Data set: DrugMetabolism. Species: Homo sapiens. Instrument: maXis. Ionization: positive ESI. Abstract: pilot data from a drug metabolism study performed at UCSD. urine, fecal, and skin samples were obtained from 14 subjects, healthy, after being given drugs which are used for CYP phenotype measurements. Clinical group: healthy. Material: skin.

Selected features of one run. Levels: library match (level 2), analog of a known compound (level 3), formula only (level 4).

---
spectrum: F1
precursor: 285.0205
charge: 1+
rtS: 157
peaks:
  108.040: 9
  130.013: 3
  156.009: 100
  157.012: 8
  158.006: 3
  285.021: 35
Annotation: [M+H]+ of C10H9ClN4O2S: Sulfachloropyridazine, Nc1ccc(S(=O)(=O)Nc2ccc(Cl)nn2)cc1. Likely class: Benzene and substituted derivatives. Confidence 0.91.
Chance of each structure for C10H9ClN4O2S [M+H]+: Sulfachloropyridazine, Nc1ccc(S(=O)(=O)Nc2ccc(Cl)nn2)cc1 (0.91); Sulfaclozine, Nc1ccc(S(=O)(=O)Nc2cncc(Cl)n2)cc1 (0.04); other (0.05)

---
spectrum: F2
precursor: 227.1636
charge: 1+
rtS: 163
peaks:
  109.098: 33
  123.077: 19
  127.072: 12
  127.109: 44
  149.131: 11  # C11H17+ (loss of C2H6O3)
  151.110: 38  # C10H15O+ (loss of C3H8O2)
  169.122: 12  # C10H17O2+ (loss of C3H6O)
  191.140: 21  # C13H19O+ (loss of 2 H2O)
  209.151: 100  # C13H21O2+ (loss of H2O)
  227.163: 30  # C13H23O3+ precursor
Annotation: C13H23O3+; most likely C13H22O3 as [M+H]+. No structure assigned. Confidence 0.95.

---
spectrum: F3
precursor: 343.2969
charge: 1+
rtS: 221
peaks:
  105.027: 2
  163.073: 13  # C10H11O2+
  164.077: 3
  240.232: 100  # C15H30NO+
  241.233: 16
  343.298: 4
Annotation: Composition C19H39N2O3+; not identified further. Likely class: Carboxylic acids and derivatives. Confidence 1.00.

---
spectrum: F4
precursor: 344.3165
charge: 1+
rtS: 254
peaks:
  95.081: 6
  163.072: 29
  278.283: 29  # C19H36N+ (loss of CH6O3)
  279.233: 5
  283.024: 10
  290.283: 7  # C20H36N+ (loss of 3 H2O)
  308.294: 100  # C20H38NO+ (loss of 2 H2O)
  309.296: 25
  327.252: 7
  344.314: 6  # C20H42NO3+ precursor
Annotation: Composition C20H42NO3+; not identified further. Confidence 0.98.

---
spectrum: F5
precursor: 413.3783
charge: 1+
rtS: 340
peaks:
  111.113: 7
  121.098: 7
  159.115: 17  # C12H15+
  173.131: 8  # C13H17+
  177.124: 7
  213.164: 10  # C16H21+
  395.367: 79  # C29H47+ (loss of H2O)
  396.374: 23
  411.309: 17
  413.379: 100  # C29H49O+ precursor
Annotation: Composition C29H49O+; not identified further. Confidence 0.98.
Chance of each structure for C29H48O [M+H]+: 4,4-dimethyl-8,14-cholestadien-3beta-ol, CC(C)CCCC(C)C1CC=C2C3=C(CCC21C)C1(C)CCC(O)C(C)(C)C1CC3 (0.07); CC(C)CCCC(C)C1CCC2C3=CC=C4CCC(O)CCC4(C)C(CCC21C)C3 (0.06); CC(C)CCCC(C)C1CCC2C(=CC=C3CC(O)CC(C4CC4)C3)CCCC21C (0.03); other (0.84)

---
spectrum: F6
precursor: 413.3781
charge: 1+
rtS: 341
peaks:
  133.098: 8
  135.111: 7
  159.114: 8
  187.146: 10  # C14H19+
  213.159: 8
  393.357: 10
  395.367: 77  # C29H47+ (loss of H2O)
  396.371: 12
  411.319: 36
  413.379: 100  # C29H49O+ precursor
Annotation: Composition C29H49O+; not identified further. Confidence 0.94.
Chance of each structure for C29H48O [M+H]+: Vitamin D5, C=C1CCC(O)CC1=CC=C1CCCC2(C)C1CCC2C(C)CCC(CC)C(C)C (0.06); CC(C)CCCC(C)C1CCC2C3=CC=C4C(C)(C)C(O)CCC4(C)C3CCC21C (0.05); other (0.89)

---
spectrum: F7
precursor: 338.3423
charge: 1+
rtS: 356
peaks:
  83.081: 3
  97.096: 3
  111.113: 3
  114.088: 2
  135.113: 3
  268.263: 2  # C17H34NO+ (loss of C5H10)
  303.305: 8  # C22H39+ (loss of H2O + NH3)
  321.316: 17  # C22H41O+ (loss of NH3)
  322.320: 5
  338.342: 100  # C22H44NO+ precursor
Annotation: C22H44NO+; most likely C22H43NO as [M+H]+. No structure assigned. Likely class: Fatty Acyls. Confidence 0.97.

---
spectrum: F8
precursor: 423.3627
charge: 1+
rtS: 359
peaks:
  95.081: 9
  205.193: 9  # C15H25+
  217.196: 13  # C16H25+
  219.175: 20  # C15H23O+
  231.211: 9  # C17H27+
  259.204: 9  # C18H27O+
  327.269: 65  # C23H35O+ (loss of C7H12)
  328.273: 12
  339.269: 20  # C24H35O+ (loss of C6H12)
  423.363: 100  # C30H47O+ precursor
Annotation: Ion formula probably C30H47O+. Confidence 0.88.

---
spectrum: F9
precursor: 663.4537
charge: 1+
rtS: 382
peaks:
  117.087: 16
  159.136: 13
  175.131: 18
  495.267: 30  # C30H40O4P+
  496.269: 10
  551.328: 37  # C34H48O4P+
  552.332: 12
  607.392: 51  # C38H56O4P+ (loss of C4H8)
  608.393: 27
  663.455: 100  # C42H64O4P+ precursor
Annotation: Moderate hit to Tris(2,4-di-tert-butylphenyl)phosphate, CC(C)(C)c1ccc(OP(=O)(Oc2ccc(C(C)(C)C)cc2C(C)(C)C)Oc2ccc(C(C)(C)C)cc2C(C)(C)C)c(C(C)(C)C)c1; C42H63O4P as [M+H]+. The formula is firmer than the structure. Belongs to Organic phosphoric acids and derivatives.

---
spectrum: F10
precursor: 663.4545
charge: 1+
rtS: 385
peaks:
  117.088: 12
  159.136: 8
  439.205: 15  # C26H32O4P+
  495.268: 45  # C30H40O4P+
  496.268: 14
  551.329: 47  # C34H48O4P+
  552.330: 21
  607.392: 65  # C38H56O4P+ (loss of C4H8)
  608.396: 31
  663.454: 100  # C42H64O4P+ precursor
Annotation: [M+H]+, C42H63O4P, CC(C)(C)c1ccc(OP(=O)(Oc2ccc(C(C)(C)C)cc2C(C)(C)C)Oc2ccc(C(C)(C)C)cc2C(C)(C)C)c(C(C)(C)C)c1, Tris(2,4-di-tert-butylphenyl)phosphate [level 2]

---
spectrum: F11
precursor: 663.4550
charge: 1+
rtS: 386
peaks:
  117.088: 14
  175.131: 15
  439.205: 9  # C26H32O4P+
  495.266: 29  # C30H40O4P+
  496.270: 10
  551.329: 40  # C34H48O4P+
  552.331: 16
  607.391: 52  # C38H56O4P+ (loss of C4H8)
  608.395: 23
  663.454: 100  # C42H64O4P+ precursor
Annotation: [M+H]+ of C42H63O4P. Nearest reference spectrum Tris(2,4-di-tert-butylphenyl)phosphate, CC(C)(C)c1ccc(OP(=O)(Oc2ccc(C(C)(C)C)cc2C(C)(C)C)Oc2ccc(C(C)(C)C)cc2C(C)(C)C)c(C(C)(C)C)c1; the fit is partial, so an isomer is as likely.

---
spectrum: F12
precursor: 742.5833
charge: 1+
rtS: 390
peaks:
  101.092: 58
  117.085: 52
  159.136: 100  # C9H19O2+
  175.132: 61  # C9H19O3+
  207.147: 39
  217.179: 68  # C12H25O3+
  236.167: 35
  544.507: 35  # C36H66NO2+
  562.521: 53  # C36H68NO3+
  724.576: 49  # C42H78NO8+ (loss of H2O)
Annotation: C42H80NO9+; most likely C42H79NO9 as [M+H]+. No structure assigned. Likely class: Sphingolipids. Confidence 0.90.
